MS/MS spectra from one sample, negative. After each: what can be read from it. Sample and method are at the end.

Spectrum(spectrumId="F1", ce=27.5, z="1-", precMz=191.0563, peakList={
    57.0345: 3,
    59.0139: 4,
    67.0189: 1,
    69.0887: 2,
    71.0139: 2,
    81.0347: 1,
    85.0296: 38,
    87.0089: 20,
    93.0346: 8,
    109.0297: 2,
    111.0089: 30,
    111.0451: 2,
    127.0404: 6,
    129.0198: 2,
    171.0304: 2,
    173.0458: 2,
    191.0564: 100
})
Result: Tentative: Quinic acid (C7H12O6, [M-H]-), O=C(O)C1(O)CC(O)C(O)C(O)C1, or a close isomer. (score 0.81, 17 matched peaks).
Fragment ions: 57.0345 C3H5O- | 59.0139 C2H3O2- | 67.0189 C4H3O- | 71.0139 C3H3O2- | 81.0347 C5H5O- | 85.0296 C4H5O2- | 87.0089 C3H3O3- | 93.0346 C6H5O- | 109.0297 C6H5O2- | 111.0451 C6H7O2- | 127.0404 C6H7O3- | 173.0458 C7H9O5- | 191.0564 C7H11O6- precursor

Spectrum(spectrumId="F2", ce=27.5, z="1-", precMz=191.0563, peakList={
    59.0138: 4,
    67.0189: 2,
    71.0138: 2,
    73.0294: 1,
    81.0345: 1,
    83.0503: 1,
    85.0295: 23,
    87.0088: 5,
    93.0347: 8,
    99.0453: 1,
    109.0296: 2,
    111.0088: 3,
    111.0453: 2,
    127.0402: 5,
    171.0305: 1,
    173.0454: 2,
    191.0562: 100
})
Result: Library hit: Quinic acid; C7H12O6; [M-H]-; O=C(O)C1(O)CC(O)C(O)C(O)C1. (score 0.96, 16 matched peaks).
Fragment ions: 59.0138 C2H3O2- acetate or sugar cross-ring ion | 67.0189 C4H3O- | 71.0138 C3H3O2- | 73.0294 C3H5O2- | 81.0345 C5H5O- | 83.0503 C5H7O- | 85.0295 C4H5O2- | 87.0088 C3H3O3- | 93.0347 C6H5O- | 99.0453 C5H7O2- | 109.0296 C6H5O2- | 111.0453 C6H7O2- | 127.0402 C6H7O3- | 173.0454 C7H9O5- | 191.0562 C7H11O6- precursor

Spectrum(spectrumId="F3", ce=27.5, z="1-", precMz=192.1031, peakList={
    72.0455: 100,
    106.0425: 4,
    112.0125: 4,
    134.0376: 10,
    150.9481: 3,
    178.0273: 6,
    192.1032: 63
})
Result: Likely formula C11H15NO2 ([M-H]-, ion C11H14NO2-).
Fragment ions: 72.0455 C3H6NO- | 192.1032 C11H14NO2- precursor
Possible structures for C11H15NO2 [M-H]- (probability): N-[2-(4-hydroxyphenyl)ethyl]-N-methylacetamide, CC(=O)N(C)CCc1ccc(O)cc1: 13% | N-[2-(3-hydroxyphenyl)ethyl]-N-methylacetamide, CC(=O)N(C)CCc1cccc(O)c1: 8% | N-[2-(4-hydroxyphenyl)ethyl]propanamide, CCC(=O)NCCc1ccc(O)cc1: 5% | not listed: 74%

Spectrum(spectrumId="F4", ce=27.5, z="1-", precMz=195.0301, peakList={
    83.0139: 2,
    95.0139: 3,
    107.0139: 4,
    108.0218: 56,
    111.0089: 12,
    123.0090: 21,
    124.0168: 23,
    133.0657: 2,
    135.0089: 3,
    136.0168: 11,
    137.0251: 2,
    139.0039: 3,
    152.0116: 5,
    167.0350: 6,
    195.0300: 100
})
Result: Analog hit: 3',4'-Dihydroxyacetophenone | CC(=O)c1ccc(O)c(O)c1 | [M-H]- | delta +43.9898 | +CO2. So [M-H]- of C9H8O5. The formula is firmer than the structure. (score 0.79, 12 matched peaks).
Fragment ions: 83.0139 C4H3O2- | 95.0139 C5H3O2- | 108.0218 C6H4O2-• | 111.0089 C5H3O3- | 124.0168 C6H4O3-• | 136.0168 C7H4O3-• | 195.0300 C9H7O5- precursor

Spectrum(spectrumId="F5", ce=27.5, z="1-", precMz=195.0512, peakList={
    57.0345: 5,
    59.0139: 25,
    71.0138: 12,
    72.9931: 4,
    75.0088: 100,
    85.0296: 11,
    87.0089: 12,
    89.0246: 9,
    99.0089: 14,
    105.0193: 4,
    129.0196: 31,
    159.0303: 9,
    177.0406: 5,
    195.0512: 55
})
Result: C6H12O7, [M-H]-: Gluconic acid or an isomer (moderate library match). O=C(O)C(O)C(O)C(O)C(O)CO. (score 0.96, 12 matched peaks).
Fragment ions: 57.0345 C3H5O- | 59.0139 C2H3O2- | 71.0138 C3H3O2- | 72.9931 C2HO3- | 75.0088 C2H3O3- | 85.0296 C4H5O2- | 87.0089 C3H3O3- | 89.0246 C3H5O3- | 99.0089 C4H3O3- | 129.0196 C5H5O4- | 159.0303 C6H7O5- | 177.0406 C6H9O6- | 195.0512 C6H11O7- precursor

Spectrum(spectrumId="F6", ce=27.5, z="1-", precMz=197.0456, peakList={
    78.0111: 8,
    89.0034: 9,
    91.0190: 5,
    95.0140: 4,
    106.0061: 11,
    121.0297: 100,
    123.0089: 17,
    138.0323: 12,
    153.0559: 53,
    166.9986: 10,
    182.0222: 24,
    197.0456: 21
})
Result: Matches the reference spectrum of Syringic acid. Formula C9H10O5, ion [M-H]-, structure COc1cc(C(=O)O)cc(OC)c1O. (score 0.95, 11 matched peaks).
Fragment ions: 95.0140 C5H3O2- | 121.0297 C7H5O2- | 138.0323 C7H6O3-• | 153.0559 C8H9O3- | 182.0222 C8H6O5-• | 197.0456 C9H9O5- precursor

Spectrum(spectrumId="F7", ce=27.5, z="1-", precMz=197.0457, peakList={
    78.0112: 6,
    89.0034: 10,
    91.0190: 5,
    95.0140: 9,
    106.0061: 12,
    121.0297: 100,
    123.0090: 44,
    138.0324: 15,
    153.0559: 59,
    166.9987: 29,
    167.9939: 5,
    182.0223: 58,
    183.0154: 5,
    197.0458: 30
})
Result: [M-H]- of Syringic acid (C9H10O5); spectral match. COc1cc(C(=O)O)cc(OC)c1O. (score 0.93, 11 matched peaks).
Fragment ions: 95.0140 C5H3O2- | 121.0297 C7H5O2- | 138.0324 C7H6O3-• | 153.0559 C8H9O3- | 182.0223 C8H6O5-• | 197.0458 C9H9O5- precursor

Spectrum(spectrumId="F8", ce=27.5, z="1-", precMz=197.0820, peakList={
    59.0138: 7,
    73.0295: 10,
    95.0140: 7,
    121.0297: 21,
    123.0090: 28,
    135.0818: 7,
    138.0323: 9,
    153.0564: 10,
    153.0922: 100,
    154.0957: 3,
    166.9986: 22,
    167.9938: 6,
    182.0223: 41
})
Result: Likely formula C10H14O4 ([M-H]-, ion C10H13O4-).
Fragment ions: 59.0138 C2H3O2- | 73.0295 C3H5O2- | 95.0140 C5H3O2- | 121.0297 C7H5O2- | 135.0818 C9H11O- | 153.0564 C8H9O3- | 153.0922 C9H13O2-

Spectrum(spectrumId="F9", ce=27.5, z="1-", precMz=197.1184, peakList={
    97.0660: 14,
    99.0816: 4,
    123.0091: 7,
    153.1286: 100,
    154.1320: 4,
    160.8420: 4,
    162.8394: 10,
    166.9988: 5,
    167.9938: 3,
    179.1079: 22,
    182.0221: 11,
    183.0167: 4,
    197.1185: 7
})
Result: Composition C11H17O3-; not identified further.
Fragment ions: 97.0660 C6H9O- | 99.0816 C6H11O- | 153.1286 C10H17O- | 179.1079 C11H15O2- | 197.1185 C11H17O3- precursor

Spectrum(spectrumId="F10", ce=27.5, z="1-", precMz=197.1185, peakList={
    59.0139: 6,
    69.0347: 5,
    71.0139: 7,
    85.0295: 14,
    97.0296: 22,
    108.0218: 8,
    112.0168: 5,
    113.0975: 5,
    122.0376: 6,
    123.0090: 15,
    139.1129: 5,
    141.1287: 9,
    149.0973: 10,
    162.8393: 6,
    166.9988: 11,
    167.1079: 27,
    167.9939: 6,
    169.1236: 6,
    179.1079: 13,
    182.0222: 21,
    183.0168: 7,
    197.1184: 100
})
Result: Composition C11H17O3-; not identified further.
Fragment ions: 59.0139 C2H3O2- | 69.0347 C4H5O- | 71.0139 C3H3O2- | 85.0295 C4H5O2- | 97.0296 C5H5O2- | 108.0218 C6H4O2-• | 112.0168 C5H4O3-• | 113.0975 C7H13O- | 122.0376 C7H6O2-• | 139.1129 C9H15O- | 141.1287 C9H17O- | 149.0973 C10H13O- | 167.1079 C10H15O2- | 169.1236 C10H17O2- | 179.1079 C11H15O2- | 197.1184 C11H17O3- precursor

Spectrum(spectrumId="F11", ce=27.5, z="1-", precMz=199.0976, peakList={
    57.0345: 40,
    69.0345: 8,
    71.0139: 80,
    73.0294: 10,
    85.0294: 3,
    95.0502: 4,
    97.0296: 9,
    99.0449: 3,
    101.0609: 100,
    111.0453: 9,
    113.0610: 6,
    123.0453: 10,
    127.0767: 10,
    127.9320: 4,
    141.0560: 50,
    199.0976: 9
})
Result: Composition C10H15O4-; not identified further.
Fragment ions: 57.0345 C3H5O- | 69.0345 C4H5O- | 71.0139 C3H3O2- | 73.0294 C3H5O2- | 97.0296 C5H5O2- | 101.0609 C5H9O2- | 111.0453 C6H7O2- | 113.0610 C6H9O2- | 123.0453 C7H7O2- | 127.0767 C7H11O2- | 141.0560 C7H9O3- | 199.0976 C10H15O4- precursor

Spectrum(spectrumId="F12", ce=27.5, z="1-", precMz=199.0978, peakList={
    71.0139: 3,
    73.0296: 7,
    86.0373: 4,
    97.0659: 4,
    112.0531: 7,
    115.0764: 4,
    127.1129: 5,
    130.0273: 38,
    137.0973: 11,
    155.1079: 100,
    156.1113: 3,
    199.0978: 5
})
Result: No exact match. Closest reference: 1,2-Cyclohexanedicarboxylic acid, O=C(O)C1CCCCC1C(=O)O ([M-H]- 171.0663), shifted by +28.0313 (+C2H4). That gives C10H16O4 ([M-H]-). The link is tentative. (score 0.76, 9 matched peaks).
Fragment ions: 73.0296 C3H5O2- | 97.0659 C6H9O- | 127.1129 C8H15O- | 137.0973 C9H13O- | 155.1079 C9H15O2- | 199.0978 C10H15O4- precursor

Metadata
Source given for the study: Leonurus japonicus
MS platform: Q Exactive
Title: Reference metabolome of Leonurus japonicus, several tissues, redundant spectra removed
